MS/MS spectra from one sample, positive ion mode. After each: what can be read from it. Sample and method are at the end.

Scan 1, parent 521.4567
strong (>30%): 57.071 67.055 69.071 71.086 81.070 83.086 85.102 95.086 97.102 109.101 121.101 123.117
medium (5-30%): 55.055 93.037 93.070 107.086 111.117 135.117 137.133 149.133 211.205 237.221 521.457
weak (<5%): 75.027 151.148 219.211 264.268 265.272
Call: Ion formula C33H61O4+; adduct and structure open. Likely class: Glycerolipids. Estimated probability 0.99. tR 1176 s.
Annotated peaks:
- m/z 55.055 C4H7+
- m/z 57.071 C4H9+
- m/z 67.055 C5H7+
- m/z 69.071 C5H9+
- m/z 71.086 C5H11+
- m/z 81.070 C6H9+
- m/z 83.086 C6H11+
- m/z 85.102 C6H13+
- m/z 93.070 C7H9+
- m/z 95.086 C7H11+
- m/z 97.102 C7H13+
- m/z 107.086 C8H11+
- m/z 109.101 C8H13+
- m/z 111.117 C8H15+
- m/z 121.101 C9H13+
- m/z 123.117 C9H15+
- m/z 135.117 C10H15+
- m/z 137.133 C10H17+
- m/z 149.133 C11H17+
- m/z 151.148 C11H19+
- m/z 211.205 C14H27O+
- m/z 219.211 C16H27+
- m/z 237.221 C16H29O+
- m/z 521.457 C33H61O4+ precursor

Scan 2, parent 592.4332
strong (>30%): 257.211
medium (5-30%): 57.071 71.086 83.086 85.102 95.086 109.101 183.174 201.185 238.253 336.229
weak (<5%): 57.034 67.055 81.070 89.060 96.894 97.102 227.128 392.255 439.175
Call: Ion formula C31H63NO7P+; adduct and structure open. Likely class: Glycerophospholipids. Estimated probability 1.00. tR 1176 s.
Annotated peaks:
- m/z 57.071 C4H9+
- m/z 71.086 C5H11+
- m/z 83.086 C6H11+
- m/z 85.102 C6H13+
- m/z 95.086 C7H11+
- m/z 109.101 C8H13+
- m/z 183.174 C12H23O+
- m/z 201.185 C12H25O2+
- m/z 257.211 C15H29O3+

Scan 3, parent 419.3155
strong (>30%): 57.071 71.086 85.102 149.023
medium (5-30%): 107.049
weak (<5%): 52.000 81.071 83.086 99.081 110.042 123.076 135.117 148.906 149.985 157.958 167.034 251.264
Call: Precursor ion composition C26H43O4+; no structure assigned. tR 1179 s.
Annotated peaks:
- m/z 57.071 C4H9+
- m/z 71.086 C5H11+
- m/z 85.102 C6H13+
- m/z 107.049 C7H7O+
- m/z 149.023 C8H5O3+

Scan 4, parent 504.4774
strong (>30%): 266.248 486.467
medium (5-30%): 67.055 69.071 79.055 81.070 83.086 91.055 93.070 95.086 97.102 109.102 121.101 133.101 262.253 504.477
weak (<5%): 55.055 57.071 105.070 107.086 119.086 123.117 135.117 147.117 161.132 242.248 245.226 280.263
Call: Ion formula C33H62NO2+; adduct and structure open. Estimated probability 0.99. tR 1183 s.
Annotated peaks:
- m/z 55.055 C4H7+
- m/z 57.071 C4H9+
- m/z 67.055 C5H7+
- m/z 69.071 C5H9+
- m/z 79.055 C6H7+
- m/z 81.070 C6H9+
- m/z 83.086 C6H11+
- m/z 91.055 C7H7+
- m/z 93.070 C7H9+
- m/z 95.086 C7H11+
- m/z 97.102 C7H13+
- m/z 107.086 C8H11+
- m/z 109.102 C8H13+
- m/z 119.086 C9H11+
- m/z 121.101 C9H13+
- m/z 123.117 C9H15+
- m/z 133.101 C10H13+
- m/z 147.117 C11H15+
- m/z 242.248 C15H32NO+
- m/z 262.253 C18H32N+
- m/z 266.248 C17H32NO+
- m/z 486.467 C33H60NO+ (H2O lost)
- m/z 504.477 C33H62NO2+ precursor

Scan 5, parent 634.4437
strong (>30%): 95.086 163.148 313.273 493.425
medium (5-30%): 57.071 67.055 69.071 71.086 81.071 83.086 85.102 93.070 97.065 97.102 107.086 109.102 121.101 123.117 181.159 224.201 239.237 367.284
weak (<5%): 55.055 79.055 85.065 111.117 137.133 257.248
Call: Level 3: PE 28:1 | C33H64NO8P | [M+H]+. tR 1183 s.
Annotated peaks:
- m/z 55.055 C4H7+
- m/z 57.071 C4H9+
- m/z 67.055 C5H7+
- m/z 69.071 C5H9+
- m/z 71.086 C5H11+
- m/z 81.071 C6H9+
- m/z 83.086 C6H11+
- m/z 85.102 C6H13+
- m/z 93.070 C7H9+
- m/z 95.086 C7H11+
- m/z 97.065 C6H9O+
- m/z 97.102 C7H13+
- m/z 107.086 C8H11+
- m/z 109.102 C8H13+
- m/z 121.101 C9H13+
- m/z 123.117 C9H15+
- m/z 163.148 C12H19+
- m/z 181.159 C12H21O+
- m/z 493.425 C31H57O4+

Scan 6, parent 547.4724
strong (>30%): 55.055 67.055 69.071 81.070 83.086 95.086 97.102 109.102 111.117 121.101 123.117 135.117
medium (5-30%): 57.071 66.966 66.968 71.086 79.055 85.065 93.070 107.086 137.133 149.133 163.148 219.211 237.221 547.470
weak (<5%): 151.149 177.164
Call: Ion formula C35H63O4+; adduct and structure open. Likely class: Glycerolipids. Estimated probability 0.99. tR 1186 s.
Annotated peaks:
- m/z 55.055 C4H7+
- m/z 57.071 C4H9+
- m/z 67.055 C5H7+
- m/z 69.071 C5H9+
- m/z 71.086 C5H11+
- m/z 79.055 C6H7+
- m/z 81.070 C6H9+
- m/z 83.086 C6H11+
- m/z 85.065 C5H9O+
- m/z 93.070 C7H9+
- m/z 95.086 C7H11+
- m/z 97.102 C7H13+
- m/z 107.086 C8H11+
- m/z 109.102 C8H13+
- m/z 111.117 C8H15+
- m/z 121.101 C9H13+
- m/z 123.117 C9H15+
- m/z 135.117 C10H15+
- m/z 137.133 C10H17+
- m/z 149.133 C11H17+
- m/z 151.149 C11H19+
- m/z 163.148 C12H19+
- m/z 219.211 C16H27+
- m/z 237.221 C16H29O+
- m/z 547.470 C35H63O4+ precursor

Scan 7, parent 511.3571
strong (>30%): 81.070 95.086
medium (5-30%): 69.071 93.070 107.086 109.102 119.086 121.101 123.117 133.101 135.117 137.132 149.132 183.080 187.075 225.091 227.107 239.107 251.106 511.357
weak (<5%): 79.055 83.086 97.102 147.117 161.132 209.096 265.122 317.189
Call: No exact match. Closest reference: a known compound, CC(=O)c1ccc(C#CC2(O)CCC3(C)C(CCC4C3CCC3(C)C(C(C)=O)CCC43)C2)cc1 ([M+H-H2O]+ 443.2945), shifted by +68.0626 (+C5H8). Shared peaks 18, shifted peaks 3. That gives C36H47O2+. The link is tentative. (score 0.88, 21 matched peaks). tR 1189 s.
Annotated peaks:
- m/z 69.071 C5H9+
- m/z 79.055 C6H7+
- m/z 81.070 C6H9+
- m/z 93.070 C7H9+
- m/z 95.086 C7H11+
- m/z 107.086 C8H11+
- m/z 109.102 C8H13+
- m/z 119.086 C9H11+
- m/z 121.101 C9H13+
- m/z 123.117 C9H15+
- m/z 133.101 C10H13+
- m/z 135.117 C10H15+
- m/z 137.132 C10H17+
- m/z 147.117 C11H15+
- m/z 149.132 C11H17+
- m/z 161.132 C12H17+
- m/z 183.080 C13H11O+
- m/z 187.075 C12H11O2+
- m/z 225.091 C15H13O2+
- m/z 227.107 C15H15O2+
- m/z 239.107 C16H15O2+
- m/z 251.106 C17H15O2+
- m/z 511.357 C36H47O2+ precursor

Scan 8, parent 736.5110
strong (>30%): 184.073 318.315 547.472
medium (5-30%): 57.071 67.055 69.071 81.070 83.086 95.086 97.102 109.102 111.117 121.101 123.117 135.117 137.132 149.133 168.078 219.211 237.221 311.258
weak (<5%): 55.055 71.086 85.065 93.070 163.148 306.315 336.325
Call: Tentative composition C38H75NO10P+. Another ion of the same compound would help confirm this. Estimated probability 0.79. tR 1189 s.
Annotated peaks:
- m/z 57.071 C4H9+
- m/z 67.055 C5H7+
- m/z 69.071 C5H9+
- m/z 81.070 C6H9+
- m/z 83.086 C6H11+
- m/z 95.086 C7H11+
- m/z 97.102 C7H13+
- m/z 109.102 C8H13+
- m/z 111.117 C8H15+
- m/z 121.101 C9H13+
- m/z 123.117 C9H15+
- m/z 135.117 C10H15+
- m/z 137.132 C10H17+
- m/z 149.133 C11H17+
- m/z 168.078 C5H15NO3P+
- m/z 184.073 C5H15NO4P+
- m/z 219.211 C16H27+
- m/z 237.221 C16H29O+
- m/z 318.315 C22H40N+
- m/z 547.472 C35H63O4+

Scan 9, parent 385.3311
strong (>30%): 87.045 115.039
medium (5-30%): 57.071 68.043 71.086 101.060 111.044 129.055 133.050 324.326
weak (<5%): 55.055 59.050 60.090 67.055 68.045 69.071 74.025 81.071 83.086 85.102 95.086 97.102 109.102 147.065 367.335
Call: C23H45O4+; most likely C23H44O4 as [M+H]+. No structure assigned. Estimated probability 0.99. tR 1189 s.
Annotated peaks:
- m/z 57.071 C4H9+
- m/z 71.086 C5H11+
- m/z 85.102 C6H13+
- m/z 87.045 C4H7O2+
- m/z 101.060 C5H9O2+
- m/z 109.102 C8H13+
- m/z 111.044 C6H7O2+
- m/z 115.039 C5H7O3+
- m/z 129.055 C6H9O3+
- m/z 133.050 C5H9O4+

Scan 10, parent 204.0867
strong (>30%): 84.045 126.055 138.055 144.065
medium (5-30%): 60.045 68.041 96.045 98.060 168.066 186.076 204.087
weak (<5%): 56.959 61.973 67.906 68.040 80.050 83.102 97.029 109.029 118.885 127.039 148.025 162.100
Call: Putatively N-acetylglucosamine (C8H15NO6, [M+H-H2O]+): CC(O)=NC1C(O)OC(CO)C(O)C1O The isomer N-Acetyl-D-Mannosamine (CC(O)=NC(C=O)C(O)C(O)C(O)CO) fits about as well. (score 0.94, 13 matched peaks). tR 1190 s.
Annotated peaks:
- m/z 60.045 C2H6NO+
- m/z 80.050 C5H6N+
- m/z 84.045 C4H6NO+
- m/z 96.045 C5H6NO+
- m/z 97.029 C5H5O2+
- m/z 98.060 C5H8NO+
- m/z 109.029 C6H5O2+ (C2H9NO3 lost)
- m/z 126.055 C6H8NO2+ (C2H6O3 lost)
- m/z 127.039 C6H7O3+ (C2H7NO2 lost)
- m/z 138.055 C7H8NO2+ (CH6O3 lost)
- m/z 144.065 C6H10NO3+ (C2H4O2 lost)
- m/z 168.066 C8H10NO3+ (2 H2O lost)
- m/z 186.076 C8H12NO4+ (H2O lost)
- m/z 204.087 C8H14NO5+ precursor

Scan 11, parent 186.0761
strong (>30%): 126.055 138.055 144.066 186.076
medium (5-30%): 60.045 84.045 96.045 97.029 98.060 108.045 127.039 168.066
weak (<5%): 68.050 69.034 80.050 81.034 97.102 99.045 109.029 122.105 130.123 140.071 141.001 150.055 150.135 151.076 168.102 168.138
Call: Ion formula C8H12NO4+; adduct and structure open. Estimated probability 1.00. May be an in-source fragment of scan 10. tR 1192 s.
Annotated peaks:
- m/z 60.045 C2H6NO+
- m/z 80.050 C5H6N+
- m/z 84.045 C4H6NO+
- m/z 96.045 C5H6NO+ (C3H6O3 lost)
- m/z 97.029 C5H5O2+ (C3H7NO2 lost)
- m/z 98.060 C5H8NO+ (C3H4O3 lost)
- m/z 108.045 C6H6NO+ (C2H6O3 lost)
- m/z 109.029 C6H5O2+ (C2H7NO2 lost)
- m/z 126.055 C6H8NO2+ (C2H4O2 lost)
- m/z 127.039 C6H7O3+ (C2H5NO lost)
- m/z 138.055 C7H8NO2+ (CH4O2 lost)
- m/z 144.066 C6H10NO3+ (C2H2O lost)
- m/z 168.066 C8H10NO3+ (H2O lost)
- m/z 186.076 C8H12NO4+ precursor

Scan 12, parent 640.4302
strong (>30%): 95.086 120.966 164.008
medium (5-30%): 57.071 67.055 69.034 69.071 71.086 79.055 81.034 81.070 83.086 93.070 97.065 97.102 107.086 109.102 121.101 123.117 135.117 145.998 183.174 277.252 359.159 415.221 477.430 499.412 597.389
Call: C33H64NNaO7P+; most likely C33H64NO7P as [M+Na]+. No structure assigned. Likely class: Glycerophospholipids. Estimated probability 0.97. tR 1193 s.
Annotated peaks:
- m/z 57.071 C4H9+
- m/z 67.055 C5H7+
- m/z 69.034 C4H5O+
- m/z 69.071 C5H9+
- m/z 71.086 C5H11+
- m/z 79.055 C6H7+
- m/z 81.034 C5H5O+
- m/z 81.070 C6H9+
- m/z 83.086 C6H11+
- m/z 93.070 C7H9+
- m/z 95.086 C7H11+
- m/z 97.065 C6H9O+
- m/z 97.102 C7H13+
- m/z 107.086 C8H11+
- m/z 109.102 C8H13+
- m/z 121.101 C9H13+
- m/z 123.117 C9H15+
- m/z 135.117 C10H15+
- m/z 145.998 C2H6NNaO3P+
- m/z 164.008 C2H8NNaO4P+
- m/z 183.174 C12H23O+
- m/z 277.252 C19H33O+
- m/z 597.389 C31H59NaO7P+ (C2H5N lost)

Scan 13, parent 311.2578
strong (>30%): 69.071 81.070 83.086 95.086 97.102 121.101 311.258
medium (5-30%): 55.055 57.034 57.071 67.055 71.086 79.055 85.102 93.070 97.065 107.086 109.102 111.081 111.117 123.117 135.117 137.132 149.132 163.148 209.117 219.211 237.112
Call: Ion formula C19H35O3+; adduct and structure open. Possibly formed in the source. Estimated probability 1.00. tR 1193 s.
Annotated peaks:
- m/z 55.055 C4H7+
- m/z 57.034 C3H5O+
- m/z 57.071 C4H9+
- m/z 67.055 C5H7+
- m/z 69.071 C5H9+
- m/z 71.086 C5H11+
- m/z 79.055 C6H7+
- m/z 81.070 C6H9+
- m/z 83.086 C6H11+
- m/z 85.102 C6H13+
- m/z 93.070 C7H9+
- m/z 95.086 C7H11+
- m/z 97.065 C6H9O+
- m/z 97.102 C7H13+
- m/z 107.086 C8H11+
- m/z 109.102 C8H13+
- m/z 111.081 C7H11O+
- m/z 111.117 C8H15+
- m/z 121.101 C9H13+
- m/z 123.117 C9H15+
- m/z 135.117 C10H15+
- m/z 137.132 C10H17+
- m/z 149.132 C11H17+
- m/z 163.148 C12H19+
- m/z 219.211 C16H27+ (C3H8O3 lost)
- m/z 311.258 C19H35O3+ precursor

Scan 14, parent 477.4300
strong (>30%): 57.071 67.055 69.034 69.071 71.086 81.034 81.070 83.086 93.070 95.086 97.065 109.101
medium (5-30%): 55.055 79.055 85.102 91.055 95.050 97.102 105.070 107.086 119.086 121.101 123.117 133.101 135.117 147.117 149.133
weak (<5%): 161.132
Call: Ion formula C31H57O3+; adduct and structure open. Estimated probability 0.92. May be an in-source fragment of scan 12. tR 1193 s.
Annotated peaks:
- m/z 55.055 C4H7+
- m/z 57.071 C4H9+
- m/z 67.055 C5H7+
- m/z 69.034 C4H5O+
- m/z 69.071 C5H9+
- m/z 71.086 C5H11+
- m/z 79.055 C6H7+
- m/z 81.034 C5H5O+
- m/z 81.070 C6H9+
- m/z 83.086 C6H11+
- m/z 85.102 C6H13+
- m/z 91.055 C7H7+
- m/z 93.070 C7H9+
- m/z 95.050 C6H7O+
- m/z 95.086 C7H11+
- m/z 97.065 C6H9O+
- m/z 97.102 C7H13+
- m/z 105.070 C8H9+
- m/z 107.086 C8H11+
- m/z 109.101 C8H13+
- m/z 119.086 C9H11+
- m/z 121.101 C9H13+
- m/z 123.117 C9H15+
- m/z 133.101 C10H13+
- m/z 135.117 C10H15+
- m/z 147.117 C11H15+
- m/z 149.133 C11H17+
- m/z 161.132 C12H17+

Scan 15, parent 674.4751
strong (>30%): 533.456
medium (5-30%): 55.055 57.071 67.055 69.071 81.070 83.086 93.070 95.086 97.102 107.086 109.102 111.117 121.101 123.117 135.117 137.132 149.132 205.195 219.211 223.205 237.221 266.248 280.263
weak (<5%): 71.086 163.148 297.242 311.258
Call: phosphatidylethanolamine; PE 31:2; C36H68NO8P; [M+H]+. Sum composition; the individual chains are not resolved. tR 1209 s.
Annotated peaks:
- m/z 55.055 C4H7+
- m/z 57.071 C4H9+
- m/z 67.055 C5H7+
- m/z 69.071 C5H9+
- m/z 81.070 C6H9+
- m/z 83.086 C6H11+
- m/z 93.070 C7H9+
- m/z 95.086 C7H11+
- m/z 97.102 C7H13+
- m/z 107.086 C8H11+
- m/z 109.102 C8H13+
- m/z 111.117 C8H15+
- m/z 121.101 C9H13+
- m/z 123.117 C9H15+
- m/z 135.117 C10H15+
- m/z 137.132 C10H17+
- m/z 149.132 C11H17+
- m/z 163.148 C12H19+
- m/z 205.195 C15H25+
- m/z 219.211 C16H27+
- m/z 223.205 C15H27O+
- m/z 237.221 C16H29O+
- m/z 533.456 C34H61O4+

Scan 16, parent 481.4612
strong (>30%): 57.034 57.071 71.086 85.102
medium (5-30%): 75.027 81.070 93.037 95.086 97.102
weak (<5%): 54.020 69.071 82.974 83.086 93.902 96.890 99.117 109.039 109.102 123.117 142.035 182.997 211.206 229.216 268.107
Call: Formula only (level 4): C31H60O3, [M+H]+. tR 1209 s.
Annotated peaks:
- m/z 57.034 C3H5O+
- m/z 57.071 C4H9+
- m/z 71.086 C5H11+
- m/z 81.070 C6H9+
- m/z 85.102 C6H13+
- m/z 95.086 C7H11+
- m/z 97.102 C7H13+

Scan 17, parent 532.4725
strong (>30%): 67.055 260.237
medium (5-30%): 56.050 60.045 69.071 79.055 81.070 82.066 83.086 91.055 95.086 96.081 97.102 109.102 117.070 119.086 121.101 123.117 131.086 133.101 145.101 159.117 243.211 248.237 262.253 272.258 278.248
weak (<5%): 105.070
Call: Ion formula C34H62NO3+; adduct and structure open. Estimated probability 0.96. tR 1212 s.
Annotated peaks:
- m/z 56.050 C3H6N+
- m/z 60.045 C2H6NO+
- m/z 67.055 C5H7+
- m/z 69.071 C5H9+
- m/z 79.055 C6H7+
- m/z 81.070 C6H9+
- m/z 82.066 C5H8N+
- m/z 83.086 C6H11+
- m/z 91.055 C7H7+
- m/z 95.086 C7H11+
- m/z 96.081 C6H10N+
- m/z 97.102 C7H13+
- m/z 105.070 C8H9+
- m/z 109.102 C8H13+
- m/z 117.070 C9H9+
- m/z 119.086 C9H11+
- m/z 121.101 C9H13+
- m/z 123.117 C9H15+
- m/z 131.086 C10H11+
- m/z 133.101 C10H13+
- m/z 145.101 C11H13+
- m/z 159.117 C12H15+
- m/z 243.211 C18H27+
- m/z 260.237 C18H30N+
- m/z 262.253 C18H32N+
- m/z 272.258 C16H34NO2+
- m/z 278.248 C18H32NO+

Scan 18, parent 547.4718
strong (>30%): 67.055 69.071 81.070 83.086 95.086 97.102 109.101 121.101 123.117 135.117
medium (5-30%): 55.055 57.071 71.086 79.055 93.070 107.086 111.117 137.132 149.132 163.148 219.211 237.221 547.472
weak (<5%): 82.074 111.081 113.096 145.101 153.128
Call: Ion formula C35H63O4+; adduct and structure open. Likely class: Glycerolipids. Estimated probability 0.99. tR 1218 s.
Annotated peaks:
- m/z 55.055 C4H7+
- m/z 57.071 C4H9+
- m/z 67.055 C5H7+
- m/z 69.071 C5H9+
- m/z 71.086 C5H11+
- m/z 79.055 C6H7+
- m/z 81.070 C6H9+
- m/z 83.086 C6H11+
- m/z 93.070 C7H9+
- m/z 95.086 C7H11+
- m/z 97.102 C7H13+
- m/z 107.086 C8H11+
- m/z 109.101 C8H13+
- m/z 111.081 C7H11O+
- m/z 111.117 C8H15+
- m/z 121.101 C9H13+
- m/z 123.117 C9H15+
- m/z 135.117 C10H15+
- m/z 137.132 C10H17+
- m/z 145.101 C11H13+
- m/z 149.132 C11H17+
- m/z 153.128 C10H17O+
- m/z 163.148 C12H19+
- m/z 219.211 C16H27+
- m/z 237.221 C16H29O+
- m/z 547.472 C35H63O4+ precursor

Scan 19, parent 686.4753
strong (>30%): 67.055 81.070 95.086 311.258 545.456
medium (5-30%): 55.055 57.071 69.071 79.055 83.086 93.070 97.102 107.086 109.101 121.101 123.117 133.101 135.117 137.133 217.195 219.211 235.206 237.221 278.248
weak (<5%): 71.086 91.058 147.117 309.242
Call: [M+H]+ of PE 32:3, C37H68NO8P (rule-based lipid annotation). tR 1219 s.
Annotated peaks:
- m/z 55.055 C4H7+
- m/z 57.071 C4H9+
- m/z 67.055 C5H7+
- m/z 69.071 C5H9+
- m/z 71.086 C5H11+
- m/z 79.055 C6H7+
- m/z 81.070 C6H9+
- m/z 83.086 C6H11+
- m/z 93.070 C7H9+
- m/z 95.086 C7H11+
- m/z 97.102 C7H13+
- m/z 107.086 C8H11+
- m/z 109.101 C8H13+
- m/z 121.101 C9H13+
- m/z 123.117 C9H15+
- m/z 133.101 C10H13+
- m/z 135.117 C10H15+
- m/z 137.133 C10H17+
- m/z 147.117 C11H15+
- m/z 217.195 C16H25+
- m/z 219.211 C16H27+
- m/z 235.206 C16H27O+
- m/z 237.221 C16H29O+
- m/z 278.248 C18H32NO+
- m/z 545.456 C35H61O4+

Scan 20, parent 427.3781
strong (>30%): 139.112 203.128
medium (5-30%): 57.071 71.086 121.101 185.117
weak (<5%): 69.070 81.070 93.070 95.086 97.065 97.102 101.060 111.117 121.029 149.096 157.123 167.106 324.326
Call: C26H51O4+; most likely C26H50O4 as [M+H]+. No structure assigned. Estimated probability 0.97. tR 1219 s.
Ranked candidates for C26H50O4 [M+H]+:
- bis (2ethylhexyl) sebacate, CCCCC(CC)COC(=O)CCCCCCCCC(=O)OCC(CC)CCCC: 0.11
- Dioctyl sebacate, CCCCCCCCOC(=O)CCCCCCCCC(=O)OCCCCCCCC: 0.08
- not listed: 0.81
Annotated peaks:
- m/z 57.071 C4H9+
- m/z 71.086 C5H11+
- m/z 121.101 C9H13+
- m/z 139.112 C9H15O+
- m/z 185.117 C10H17O3+
- m/z 203.128 C10H19O4+

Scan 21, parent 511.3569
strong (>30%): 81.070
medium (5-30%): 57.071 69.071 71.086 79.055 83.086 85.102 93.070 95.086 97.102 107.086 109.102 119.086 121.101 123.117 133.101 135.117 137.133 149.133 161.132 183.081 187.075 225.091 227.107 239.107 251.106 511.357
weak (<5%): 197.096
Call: Ion formula C36H47O2+; adduct and structure open. Likely class: Prenol lipids. Estimated probability 0.97. tR 1222 s.
Annotated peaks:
- m/z 57.071 C4H9+
- m/z 69.071 C5H9+
- m/z 71.086 C5H11+
- m/z 79.055 C6H7+
- m/z 81.070 C6H9+
- m/z 83.086 C6H11+
- m/z 85.102 C6H13+
- m/z 93.070 C7H9+
- m/z 95.086 C7H11+
- m/z 97.102 C7H13+
- m/z 107.086 C8H11+
- m/z 109.102 C8H13+
- m/z 119.086 C9H11+
- m/z 121.101 C9H13+
- m/z 123.117 C9H15+
- m/z 133.101 C10H13+
- m/z 135.117 C10H15+
- m/z 137.133 C10H17+
- m/z 149.133 C11H17+
- m/z 161.132 C12H17+
- m/z 183.081 C13H11O+
- m/z 187.075 C12H11O2+
- m/z 197.096 C14H13O+
- m/z 225.091 C15H13O2+
- m/z 227.107 C15H15O2+
- m/z 239.107 C16H15O2+
- m/z 251.106 C17H15O2+
- m/z 511.357 C36H47O2+ precursor

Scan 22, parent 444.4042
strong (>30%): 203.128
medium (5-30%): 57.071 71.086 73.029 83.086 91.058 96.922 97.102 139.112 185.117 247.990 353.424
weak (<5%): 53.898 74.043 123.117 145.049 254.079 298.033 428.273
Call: C26H54NO4+; most likely C26H50O4 as [M+NH4]+. No structure assigned. Likely class: Fatty Acyls. Estimated probability 0.95. tR 1225 s.
Ranked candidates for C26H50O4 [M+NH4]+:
- Dioctyl sebacate, CCCCCCCCOC(=O)CCCCCCCCC(=O)OCCCCCCCC: 0.13
- bis(2,2,4-trimethylpentyl) decanedioate, CC(C)CC(C)(C)COC(=O)CCCCCCCCC(=O)OCC(C)(C)CC(C)C: 0.07
- bis(6-methylheptyl) decanedioate, CC(C)CCCCCOC(=O)CCCCCCCCC(=O)OCCCCCC(C)C: 0.06
- bis (2ethylhexyl) sebacate, CCCCC(CC)COC(=O)CCCCCCCCC(=O)OCC(CC)CCCC: 0.06
- bis(2-propylpentyl) decanedioate, CCCC(CCC)COC(=O)CCCCCCCCC(=O)OCC(CCC)CCC: 0.03
- not listed: 0.65
Annotated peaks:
- m/z 57.071 C4H9+
- m/z 71.086 C5H11+
- m/z 73.029 C3H5O2+
- m/z 83.086 C6H11+
- m/z 97.102 C7H13+
- m/z 123.117 C9H15+
- m/z 139.112 C9H15O+
- m/z 145.049 C6H9O4+
- m/z 185.117 C10H17O3+
- m/z 203.128 C10H19O4+

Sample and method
Source given for the study: Bathymodiolus antarcticus|1684310
Instrument: Q Exactive
Preparation in this study: Gill filament tissue extracts analysed by UPLC-MS/MS on a Q Exactive.
Material: gill filament
Dataset: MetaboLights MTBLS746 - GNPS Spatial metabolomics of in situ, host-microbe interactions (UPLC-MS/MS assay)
